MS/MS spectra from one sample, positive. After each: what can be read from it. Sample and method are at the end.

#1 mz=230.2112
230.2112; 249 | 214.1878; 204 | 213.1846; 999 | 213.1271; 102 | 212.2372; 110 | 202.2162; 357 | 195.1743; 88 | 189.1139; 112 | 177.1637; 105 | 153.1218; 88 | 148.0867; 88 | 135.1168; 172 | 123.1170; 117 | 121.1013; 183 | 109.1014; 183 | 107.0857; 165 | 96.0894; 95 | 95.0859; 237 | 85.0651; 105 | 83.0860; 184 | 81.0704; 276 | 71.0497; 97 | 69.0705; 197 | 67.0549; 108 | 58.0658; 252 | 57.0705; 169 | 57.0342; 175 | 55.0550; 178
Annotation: Ion formula C13H28NO2+; adduct and structure open. (p = 0.99). tR 4.7 min.
Annotated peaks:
  230.2112: C13H28NO2+ precursor
  213.1846: C13H25O2+
  202.2162: C12H28NO+
  195.1743: C13H23O+
  177.1637: C13H21+
  135.1168: C10H15+
  123.1170: C9H15+
  121.1013: C9H13+
  109.1014: C8H13+
  107.0857: C8H11+
  95.0859: C7H11+
  85.0651: C5H9O+
  83.0860: C6H11+
  81.0704: C6H9+
  71.0497: C4H7O+
  69.0705: C5H9+
  67.0549: C5H7+
  57.0705: C4H9+
  57.0342: C3H5O+
  55.0550: C4H7+

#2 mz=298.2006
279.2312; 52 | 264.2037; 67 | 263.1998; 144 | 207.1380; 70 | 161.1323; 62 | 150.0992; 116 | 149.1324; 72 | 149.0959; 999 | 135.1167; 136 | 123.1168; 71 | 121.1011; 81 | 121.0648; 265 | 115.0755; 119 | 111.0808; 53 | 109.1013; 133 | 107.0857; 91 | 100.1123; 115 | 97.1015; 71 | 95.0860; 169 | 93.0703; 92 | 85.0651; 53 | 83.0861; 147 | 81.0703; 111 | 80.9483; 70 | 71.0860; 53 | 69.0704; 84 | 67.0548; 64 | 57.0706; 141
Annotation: Ion C16H28NO4+, likely [M+NH4]+ of C16H24O4; structure open. (p = 0.98). tR 4.7 min.
Annotated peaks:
  207.1380: C13H19O2+
  161.1323: C12H17+
  149.1324: C11H17+
  149.0959: C10H13O+
  135.1167: C10H15+
  123.1168: C9H15+
  121.1011: C9H13+
  121.0648: C8H9O+
  115.0755: C6H11O2+
  111.0808: C7H11O+
  109.1013: C8H13+
  107.0857: C8H11+
  97.1015: C7H13+
  95.0860: C7H11+
  93.0703: C7H9+
  85.0651: C5H9O+
  83.0861: C6H11+
  81.0703: C6H9+
  71.0860: C5H11+
  69.0704: C5H9+
  67.0548: C5H7+
  57.0706: C4H9+

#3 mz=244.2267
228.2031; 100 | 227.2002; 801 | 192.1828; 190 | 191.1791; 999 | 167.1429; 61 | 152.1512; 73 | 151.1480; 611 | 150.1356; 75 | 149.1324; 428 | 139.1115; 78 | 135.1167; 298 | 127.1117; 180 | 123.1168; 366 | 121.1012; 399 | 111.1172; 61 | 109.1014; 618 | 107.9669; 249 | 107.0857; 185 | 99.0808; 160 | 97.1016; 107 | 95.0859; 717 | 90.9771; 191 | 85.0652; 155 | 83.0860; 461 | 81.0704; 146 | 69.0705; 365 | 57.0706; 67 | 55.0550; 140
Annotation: Ion formula C14H30NO2+; adduct and structure open. (p = 1.00). tR 4.8 min.
Annotated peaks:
  227.2002: C14H27O2+
  191.1791: C14H23+
  167.1429: C11H19O+
  151.1480: C11H19+
  149.1324: C11H17+
  127.1117: C8H15O+
  123.1168: C9H15+
  121.1012: C9H13+
  111.1172: C8H15+
  109.1014: C8H13+
  107.0857: C8H11+
  99.0808: C6H11O+
  97.1016: C7H13+
  95.0859: C7H11+
  85.0652: C5H9O+
  83.0860: C6H11+
  81.0704: C6H9+
  69.0705: C5H9+
  57.0706: C4H9+
  55.0550: C4H7+

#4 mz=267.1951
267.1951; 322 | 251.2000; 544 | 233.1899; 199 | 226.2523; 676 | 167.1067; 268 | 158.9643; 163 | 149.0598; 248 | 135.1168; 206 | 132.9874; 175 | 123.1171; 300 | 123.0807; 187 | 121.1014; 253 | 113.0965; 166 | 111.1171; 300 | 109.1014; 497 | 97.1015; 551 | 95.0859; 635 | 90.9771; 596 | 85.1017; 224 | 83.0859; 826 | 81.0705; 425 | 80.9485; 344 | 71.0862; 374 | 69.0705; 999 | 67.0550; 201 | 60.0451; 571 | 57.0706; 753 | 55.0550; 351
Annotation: Ion formula C16H27O3+; adduct and structure open. (p = 0.99). tR 5.1 min.
Annotated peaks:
  267.1951: C16H27O3+ precursor
  167.1067: C10H15O2+
  135.1168: C10H15+
  123.1171: C9H15+
  123.0807: C8H11O+
  121.1014: C9H13+
  113.0965: C7H13O+
  111.1171: C8H15+
  109.1014: C8H13+
  97.1015: C7H13+
  95.0859: C7H11+
  85.1017: C6H13+
  83.0859: C6H11+
  81.0705: C6H9+
  71.0862: C5H11+
  69.0705: C5H9+
  67.0550: C5H7+
  57.0706: C4H9+
  55.0550: C4H7+

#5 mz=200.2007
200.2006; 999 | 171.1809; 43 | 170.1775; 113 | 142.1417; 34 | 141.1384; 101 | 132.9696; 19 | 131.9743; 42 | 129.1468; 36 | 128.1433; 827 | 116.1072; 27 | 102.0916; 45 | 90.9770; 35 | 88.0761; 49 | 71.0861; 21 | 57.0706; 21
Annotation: Ion C12H26NO+, likely [M+H]+ of C12H25NO; structure open. (p = 0.93). tR 5.1 min.
Annotated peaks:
  200.2006: C12H26NO+ precursor
  128.1433: C8H18N+
  102.0916: C5H12NO+
  88.0761: C4H10NO+

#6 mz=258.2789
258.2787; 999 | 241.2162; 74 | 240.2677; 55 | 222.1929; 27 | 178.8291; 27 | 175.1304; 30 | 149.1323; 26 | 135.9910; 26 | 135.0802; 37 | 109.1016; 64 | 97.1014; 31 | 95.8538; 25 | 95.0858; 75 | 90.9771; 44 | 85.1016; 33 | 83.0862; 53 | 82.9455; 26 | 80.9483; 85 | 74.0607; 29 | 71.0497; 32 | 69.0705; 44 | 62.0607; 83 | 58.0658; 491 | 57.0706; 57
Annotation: Ion formula C16H36NO+; adduct and structure open. (p = 0.96). tR 5.2 min.
Annotated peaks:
  258.2787: C16H36NO+ precursor
  109.1016: C8H13+
  97.1014: C7H13+
  95.0858: C7H11+
  85.1016: C6H13+
  83.0862: C6H11+
  74.0607: C3H8NO+
  71.0497: C4H7O+
  69.0705: C5H9+
  62.0607: C2H8NO+
  58.0658: C3H8N+
  57.0706: C4H9+

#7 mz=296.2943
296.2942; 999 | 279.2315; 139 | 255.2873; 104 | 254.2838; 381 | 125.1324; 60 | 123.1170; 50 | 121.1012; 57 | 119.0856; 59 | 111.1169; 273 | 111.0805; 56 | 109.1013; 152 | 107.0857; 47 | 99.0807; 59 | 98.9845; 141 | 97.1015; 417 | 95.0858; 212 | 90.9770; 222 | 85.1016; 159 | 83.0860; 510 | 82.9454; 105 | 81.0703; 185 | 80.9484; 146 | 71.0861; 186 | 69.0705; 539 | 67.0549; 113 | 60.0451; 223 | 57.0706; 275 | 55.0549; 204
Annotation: Ion formula C19H38NO+; adduct and structure open. (p = 0.98). tR 5.2 min.
Annotated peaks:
  296.2942: C19H38NO+ precursor
  254.2838: C17H36N+
  125.1324: C9H17+
  123.1170: C9H15+
  121.1012: C9H13+
  119.0856: C9H11+
  111.1169: C8H15+
  111.0805: C7H11O+
  109.1013: C8H13+
  107.0857: C8H11+
  99.0807: C6H11O+
  97.1015: C7H13+
  95.0858: C7H11+
  85.1016: C6H13+
  83.0860: C6H11+
  81.0703: C6H9+
  71.0861: C5H11+
  69.0705: C5H9+
  67.0549: C5H7+
  60.0451: C2H6NO+
  57.0706: C4H9+
  55.0549: C4H7+

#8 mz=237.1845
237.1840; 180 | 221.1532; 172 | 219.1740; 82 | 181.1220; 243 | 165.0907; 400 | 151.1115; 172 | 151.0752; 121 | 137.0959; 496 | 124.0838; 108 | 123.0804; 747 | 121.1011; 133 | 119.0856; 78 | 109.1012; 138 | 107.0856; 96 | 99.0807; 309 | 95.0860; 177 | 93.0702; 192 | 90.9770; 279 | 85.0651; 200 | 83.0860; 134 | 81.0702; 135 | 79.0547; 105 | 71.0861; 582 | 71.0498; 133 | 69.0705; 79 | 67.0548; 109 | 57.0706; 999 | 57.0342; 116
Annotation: Ion C15H25O2+, likely [M+H]+ of C15H24O2; structure open. (p = 0.97). tR 5.3 min.
Annotated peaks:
  237.1840: C15H25O2+ precursor
  221.1532: C14H21O2+
  219.1740: C15H23O+
  181.1220: C11H17O2+
  165.0907: C10H13O2+
  151.1115: C10H15O+
  151.0752: C9H11O2+
  137.0959: C9H13O+
  123.0804: C8H11O+
  121.1011: C9H13+
  119.0856: C9H11+
  109.1012: C8H13+
  107.0856: C8H11+
  99.0807: C6H11O+
  95.0860: C7H11+
  93.0702: C7H9+
  85.0651: C5H9O+
  83.0860: C6H11+
  81.0702: C6H9+
  79.0547: C6H7+
  71.0861: C5H11+
  71.0498: C4H7O+
  69.0705: C5H9+
  67.0548: C5H7+
  57.0706: C4H9+
  57.0342: C3H5O+

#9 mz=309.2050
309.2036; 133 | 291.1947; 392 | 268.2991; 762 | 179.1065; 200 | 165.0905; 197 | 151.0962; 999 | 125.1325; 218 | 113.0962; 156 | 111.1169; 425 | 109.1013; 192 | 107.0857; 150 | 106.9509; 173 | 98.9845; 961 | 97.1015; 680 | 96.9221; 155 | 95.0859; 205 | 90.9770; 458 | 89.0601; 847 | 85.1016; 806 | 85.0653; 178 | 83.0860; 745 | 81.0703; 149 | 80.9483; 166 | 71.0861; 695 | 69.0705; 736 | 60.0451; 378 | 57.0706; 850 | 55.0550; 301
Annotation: Ion formula C18H29O4+; adduct and structure open. (p = 0.99). tR 5.3 min.
Annotated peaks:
  309.2036: C18H29O4+ precursor
  179.1065: C11H15O2+
  165.0905: C10H13O2+
  151.0962: C6H15O4+
  125.1325: C9H17+
  113.0962: C7H13O+
  111.1169: C8H15+
  109.1013: C8H13+
  107.0857: C8H11+
  97.1015: C7H13+
  95.0859: C7H11+
  85.1016: C6H13+
  85.0653: C5H9O+
  83.0860: C6H11+
  81.0703: C6H9+
  71.0861: C5H11+
  69.0705: C5H9+
  57.0706: C4H9+
  55.0550: C4H7+

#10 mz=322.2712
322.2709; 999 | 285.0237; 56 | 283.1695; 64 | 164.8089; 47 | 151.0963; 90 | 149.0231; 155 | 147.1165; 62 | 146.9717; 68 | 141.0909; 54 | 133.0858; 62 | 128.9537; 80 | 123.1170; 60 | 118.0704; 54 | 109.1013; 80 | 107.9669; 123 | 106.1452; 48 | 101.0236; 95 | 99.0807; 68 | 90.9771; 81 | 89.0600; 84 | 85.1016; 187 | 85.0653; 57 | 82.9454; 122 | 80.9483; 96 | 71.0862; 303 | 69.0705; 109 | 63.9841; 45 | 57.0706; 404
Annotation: Ion formula C18H37NNaO2+; adduct and structure open. Another ion of the same compound would help confirm this. (p = 0.97). tR 5.4 min.
Annotated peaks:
  322.2709: C18H37NNaO2+ precursor
  147.1165: C11H15+
  141.0909: C8H13O2+
  123.1170: C9H15+
  109.1013: C8H13+
  99.0807: C6H11O+
  85.1016: C6H13+
  85.0653: C5H9O+
  71.0862: C5H11+
  69.0705: C5H9+
  57.0706: C4H9+

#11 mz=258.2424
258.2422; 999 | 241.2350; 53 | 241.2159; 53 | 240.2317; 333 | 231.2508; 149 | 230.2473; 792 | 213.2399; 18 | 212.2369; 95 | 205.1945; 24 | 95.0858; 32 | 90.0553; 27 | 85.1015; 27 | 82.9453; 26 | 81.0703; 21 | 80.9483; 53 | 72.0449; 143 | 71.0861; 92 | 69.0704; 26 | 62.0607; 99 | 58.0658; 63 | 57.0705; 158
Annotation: Ion C15H32NO2+, likely [M+H]+ of C15H31NO2; structure open. Likely class: Carboxylic acids and derivatives. (p = 0.92). tR 5.4 min.
Annotated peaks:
  258.2422: C15H32NO2+ precursor
  241.2159: C15H29O2+
  240.2317: C15H30NO+
  230.2473: C14H32NO+
  212.2369: C14H30N+
  95.0858: C7H11+
  72.0449: C3H6NO+
  71.0861: C5H11+
  62.0607: C2H8NO+
  58.0658: C3H8N+
  57.0705: C4H9+
Candidates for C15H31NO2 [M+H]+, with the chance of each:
  CCCCCCCCCCCCN(C=O)CCO (in silico): 20%
  not listed: 80%

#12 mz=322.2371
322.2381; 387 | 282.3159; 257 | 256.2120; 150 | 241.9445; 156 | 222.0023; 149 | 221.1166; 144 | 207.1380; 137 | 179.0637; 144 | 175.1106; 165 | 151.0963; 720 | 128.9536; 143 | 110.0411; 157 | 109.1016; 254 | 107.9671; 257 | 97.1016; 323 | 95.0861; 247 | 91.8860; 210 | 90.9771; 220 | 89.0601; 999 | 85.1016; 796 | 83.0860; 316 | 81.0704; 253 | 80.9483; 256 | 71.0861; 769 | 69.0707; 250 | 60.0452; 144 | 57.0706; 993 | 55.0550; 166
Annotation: Ion formula C19H32NO3+; adduct and structure open. (p = 0.99). tR 5.5 min.
Annotated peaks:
  322.2381: C19H32NO3+ precursor
  221.1166: C13H17O3+
  207.1380: C13H19O2+
  109.1016: C8H13+
  97.1016: C7H13+
  95.0861: C7H11+
  85.1016: C6H13+
  83.0860: C6H11+
  81.0704: C6H9+
  71.0861: C5H11+
  69.0707: C5H9+
  57.0706: C4H9+
  55.0550: C4H7+

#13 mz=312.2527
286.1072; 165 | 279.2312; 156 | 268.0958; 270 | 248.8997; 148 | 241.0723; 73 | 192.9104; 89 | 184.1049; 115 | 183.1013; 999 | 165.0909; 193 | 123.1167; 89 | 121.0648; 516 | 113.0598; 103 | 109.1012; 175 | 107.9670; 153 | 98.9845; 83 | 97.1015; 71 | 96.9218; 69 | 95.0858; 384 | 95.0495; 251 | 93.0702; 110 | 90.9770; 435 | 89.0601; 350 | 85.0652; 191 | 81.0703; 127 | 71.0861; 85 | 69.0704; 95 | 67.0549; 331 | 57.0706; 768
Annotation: Ion C18H34NO3+, likely [M+NH4]+ of C18H30O3; structure open. (p = 0.91). tR 5.5 min.
Annotated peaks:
  183.1013: C10H15O3+
  165.0909: C10H13O2+
  123.1167: C9H15+
  121.0648: C8H9O+
  113.0598: C6H9O2+
  109.1012: C8H13+
  97.1015: C7H13+
  95.0858: C7H11+
  95.0495: C6H7O+
  93.0702: C7H9+
  85.0652: C5H9O+
  81.0703: C6H9+
  71.0861: C5H11+
  69.0704: C5H9+
  67.0549: C5H7+
  57.0706: C4H9+
Candidates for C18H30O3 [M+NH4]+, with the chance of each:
  NP-40, CC(C)(C)CC(C)(C)c1ccc(OCCOCCO)cc1: 52%
  2-[2-[2-(2,4,4-trimethylpentan-2-yl)phenoxy]ethoxy]ethanol, CC(C)(C)CC(C)(C)c1ccccc1OCCOCCO: 4%
  not listed: 44%

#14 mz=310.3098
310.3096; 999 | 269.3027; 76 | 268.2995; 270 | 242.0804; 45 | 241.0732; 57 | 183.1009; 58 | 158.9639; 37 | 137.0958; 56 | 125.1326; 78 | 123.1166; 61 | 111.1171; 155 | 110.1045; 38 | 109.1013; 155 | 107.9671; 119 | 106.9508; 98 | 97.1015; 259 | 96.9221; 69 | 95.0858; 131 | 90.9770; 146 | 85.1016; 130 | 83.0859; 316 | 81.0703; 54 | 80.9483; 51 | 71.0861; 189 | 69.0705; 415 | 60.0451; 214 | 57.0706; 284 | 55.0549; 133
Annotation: Ion formula C20H40NO+; adduct and structure open. (p = 1.00). tR 5.5 min.
Annotated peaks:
  310.3096: C20H40NO+ precursor
  268.2995: C18H38N+
  137.0958: C9H13O+
  125.1326: C9H17+
  123.1166: C9H15+
  111.1171: C8H15+
  109.1013: C8H13+
  97.1015: C7H13+
  95.0858: C7H11+
  85.1016: C6H13+
  83.0859: C6H11+
  81.0703: C6H9+
  71.0861: C5H11+
  69.0705: C5H9+
  60.0451: C2H6NO+
  57.0706: C4H9+
  55.0549: C4H7+
Candidates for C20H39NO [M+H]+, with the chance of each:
  N-[(Z)-octadec-9-enyl]acetamide, CCCCCCCCC=CCCCCCCCCNC(C)=O: 30%
  not listed: 70%

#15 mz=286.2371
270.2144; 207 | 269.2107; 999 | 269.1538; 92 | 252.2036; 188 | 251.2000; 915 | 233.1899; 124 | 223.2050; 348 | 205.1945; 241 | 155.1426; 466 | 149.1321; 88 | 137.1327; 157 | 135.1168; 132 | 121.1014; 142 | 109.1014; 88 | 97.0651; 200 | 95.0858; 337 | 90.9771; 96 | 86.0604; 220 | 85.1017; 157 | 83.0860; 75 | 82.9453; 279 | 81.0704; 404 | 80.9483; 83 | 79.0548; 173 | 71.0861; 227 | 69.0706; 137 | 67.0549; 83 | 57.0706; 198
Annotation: Ion formula C16H32NO3+; adduct and structure open. (p = 0.99). tR 5.6 min.
Annotated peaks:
  269.2107: C16H29O3+
  251.2000: C16H27O2+
  233.1899: C16H25O+
  223.2050: C15H27O+
  205.1945: C15H25+
  155.1426: C10H19O+
  149.1321: C11H17+
  137.1327: C10H17+
  135.1168: C10H15+
  121.1014: C9H13+
  109.1014: C8H13+
  97.0651: C6H9O+
  95.0858: C7H11+
  85.1017: C6H13+
  83.0860: C6H11+
  81.0704: C6H9+
  79.0548: C6H7+
  71.0861: C5H11+
  69.0706: C5H9+
  67.0549: C5H7+
  57.0706: C4H9+

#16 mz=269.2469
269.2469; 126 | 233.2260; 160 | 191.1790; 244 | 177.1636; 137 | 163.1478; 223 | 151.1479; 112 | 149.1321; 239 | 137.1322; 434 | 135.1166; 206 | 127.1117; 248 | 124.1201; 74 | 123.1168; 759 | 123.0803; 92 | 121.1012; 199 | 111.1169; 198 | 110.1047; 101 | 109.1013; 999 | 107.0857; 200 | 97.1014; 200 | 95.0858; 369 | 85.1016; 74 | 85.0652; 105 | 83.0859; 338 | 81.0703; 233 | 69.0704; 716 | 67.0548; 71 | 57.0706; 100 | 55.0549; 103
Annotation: Ion C17H33O2+, likely [M+H]+ of C17H32O2; structure open. (p = 0.86). tR 5.6 min.
Annotated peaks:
  269.2469: C17H33O2+ precursor
  233.2260: C17H29+
  191.1790: C14H23+
  151.1479: C11H19+
  137.1322: C10H17+
  135.1166: C10H15+
  127.1117: C8H15O+
  123.1168: C9H15+
  123.0803: C8H11O+
  121.1012: C9H13+
  111.1169: C8H15+
  109.1013: C8H13+
  107.0857: C8H11+
  97.1014: C7H13+
  95.0858: C7H11+
  85.1016: C6H13+
  85.0652: C5H9O+
  83.0859: C6H11+
  81.0703: C6H9+
  69.0704: C5H9+
  67.0548: C5H7+
  57.0706: C4H9+
  55.0549: C4H7+
Candidates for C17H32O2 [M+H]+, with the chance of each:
  CC(O)CC1C(C)(O)CCC2C(C)(C)CCCC21C: 16%
  not listed: 84%

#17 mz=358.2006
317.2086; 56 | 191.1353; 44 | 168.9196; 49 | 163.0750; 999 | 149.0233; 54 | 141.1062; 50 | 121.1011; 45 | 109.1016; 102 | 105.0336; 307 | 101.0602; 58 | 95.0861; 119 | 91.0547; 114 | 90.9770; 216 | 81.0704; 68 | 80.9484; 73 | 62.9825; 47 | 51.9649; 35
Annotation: Ion formula C21H28NO4+; adduct and structure open. (p = 1.00). tR 5.7 min.
Annotated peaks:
  163.0750: C10H11O2+
  149.0233: C8H5O3+
  121.1011: C9H13+
  109.1016: C8H13+
  105.0336: C7H5O+
  101.0602: C5H9O2+
  95.0861: C7H11+
  91.0547: C7H7+
  81.0704: C6H9+

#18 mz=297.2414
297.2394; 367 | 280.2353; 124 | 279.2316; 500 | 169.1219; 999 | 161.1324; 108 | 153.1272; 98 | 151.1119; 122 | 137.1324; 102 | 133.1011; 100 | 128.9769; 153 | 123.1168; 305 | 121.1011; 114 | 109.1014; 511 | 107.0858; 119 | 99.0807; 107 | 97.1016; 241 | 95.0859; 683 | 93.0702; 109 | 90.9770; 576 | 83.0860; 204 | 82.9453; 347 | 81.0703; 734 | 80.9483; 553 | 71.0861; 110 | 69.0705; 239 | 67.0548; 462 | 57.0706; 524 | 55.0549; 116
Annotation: Ion formula C18H33O3+; adduct and structure open. (p = 1.00). tR 5.8 min.
Annotated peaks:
  297.2394: C18H33O3+ precursor
  279.2316: C18H31O2+
  169.1219: C10H17O2+
  161.1324: C12H17+
  153.1272: C10H17O+
  151.1119: C10H15O+
  137.1324: C10H17+
  133.1011: C10H13+
  123.1168: C9H15+
  121.1011: C9H13+
  109.1014: C8H13+
  107.0858: C8H11+
  99.0807: C6H11O+
  97.1016: C7H13+
  95.0859: C7H11+
  93.0702: C7H9+
  83.0860: C6H11+
  81.0703: C6H9+
  71.0861: C5H11+
  69.0705: C5H9+
  67.0548: C5H7+
  57.0706: C4H9+
  55.0549: C4H7+

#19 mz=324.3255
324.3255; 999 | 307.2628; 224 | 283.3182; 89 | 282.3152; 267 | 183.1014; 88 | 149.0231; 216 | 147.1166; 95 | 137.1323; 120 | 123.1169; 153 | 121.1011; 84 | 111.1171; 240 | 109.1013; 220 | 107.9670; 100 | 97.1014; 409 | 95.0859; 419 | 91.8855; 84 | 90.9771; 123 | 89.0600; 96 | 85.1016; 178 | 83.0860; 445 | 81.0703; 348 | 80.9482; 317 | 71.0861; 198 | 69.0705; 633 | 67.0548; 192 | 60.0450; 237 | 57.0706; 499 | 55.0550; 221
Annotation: Ion formula C21H42NO+; adduct and structure open. (p = 0.93). tR 5.8 min.
Annotated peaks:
  324.3255: C21H42NO+ precursor
  282.3152: C19H40N+
  147.1166: C11H15+
  137.1323: C10H17+
  123.1169: C9H15+
  121.1011: C9H13+
  111.1171: C8H15+
  109.1013: C8H13+
  97.1014: C7H13+
  95.0859: C7H11+
  85.1016: C6H13+
  83.0860: C6H11+
  81.0703: C6H9+
  71.0861: C5H11+
  69.0705: C5H9+
  67.0548: C5H7+
  60.0450: C2H6NO+
  57.0706: C4H9+
  55.0550: C4H7+

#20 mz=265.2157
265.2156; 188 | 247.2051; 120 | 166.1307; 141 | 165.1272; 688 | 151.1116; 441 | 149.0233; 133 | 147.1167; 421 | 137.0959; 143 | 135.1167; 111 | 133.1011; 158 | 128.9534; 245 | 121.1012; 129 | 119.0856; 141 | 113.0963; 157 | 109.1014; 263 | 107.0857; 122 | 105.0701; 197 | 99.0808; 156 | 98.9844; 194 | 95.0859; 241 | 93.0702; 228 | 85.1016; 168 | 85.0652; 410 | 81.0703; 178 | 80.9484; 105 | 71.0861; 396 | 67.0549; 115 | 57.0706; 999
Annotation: Ion formula C17H29O2+; adduct and structure open. (p = 1.00). tR 5.9 min.
Annotated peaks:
  265.2156: C17H29O2+ precursor
  247.2051: C17H27O+
  165.1272: C11H17O+
  151.1116: C10H15O+
  147.1167: C11H15+
  137.0959: C9H13O+
  135.1167: C10H15+
  133.1011: C10H13+
  121.1012: C9H13+
  119.0856: C9H11+
  113.0963: C7H13O+
  109.1014: C8H13+
  107.0857: C8H11+
  105.0701: C8H9+
  99.0808: C6H11O+
  95.0859: C7H11+
  93.0702: C7H9+
  85.1016: C6H13+
  85.0652: C5H9O+
  81.0703: C6H9+
  71.0861: C5H11+
  67.0549: C5H7+
  57.0706: C4H9+

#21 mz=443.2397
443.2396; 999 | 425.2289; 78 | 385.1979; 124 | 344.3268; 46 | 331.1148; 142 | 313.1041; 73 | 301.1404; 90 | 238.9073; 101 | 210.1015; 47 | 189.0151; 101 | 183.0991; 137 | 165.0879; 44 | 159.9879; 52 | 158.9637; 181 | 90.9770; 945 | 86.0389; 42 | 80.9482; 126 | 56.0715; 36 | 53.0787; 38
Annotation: Unknown. tR 5.9 min.

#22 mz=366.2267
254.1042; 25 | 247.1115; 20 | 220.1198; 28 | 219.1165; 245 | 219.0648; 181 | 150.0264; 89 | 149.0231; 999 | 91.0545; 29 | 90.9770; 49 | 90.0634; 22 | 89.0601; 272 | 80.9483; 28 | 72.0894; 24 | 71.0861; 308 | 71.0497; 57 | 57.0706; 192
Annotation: Ion C20H32NO5+, likely [M+NH4]+ of C20H28O5; structure open. Likely class: Benzene and substituted derivatives. (p = 0.98). tR 6.0 min.
Annotated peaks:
  219.1165: C17H15+
  149.0231: C8H5O3+
  71.0861: C5H11+
  71.0497: C4H7O+
  57.0706: C4H9+

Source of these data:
Instrument: Q Exactive
Study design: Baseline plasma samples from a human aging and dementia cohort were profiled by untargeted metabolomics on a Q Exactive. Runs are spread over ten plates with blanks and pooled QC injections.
Run type: blank
Title: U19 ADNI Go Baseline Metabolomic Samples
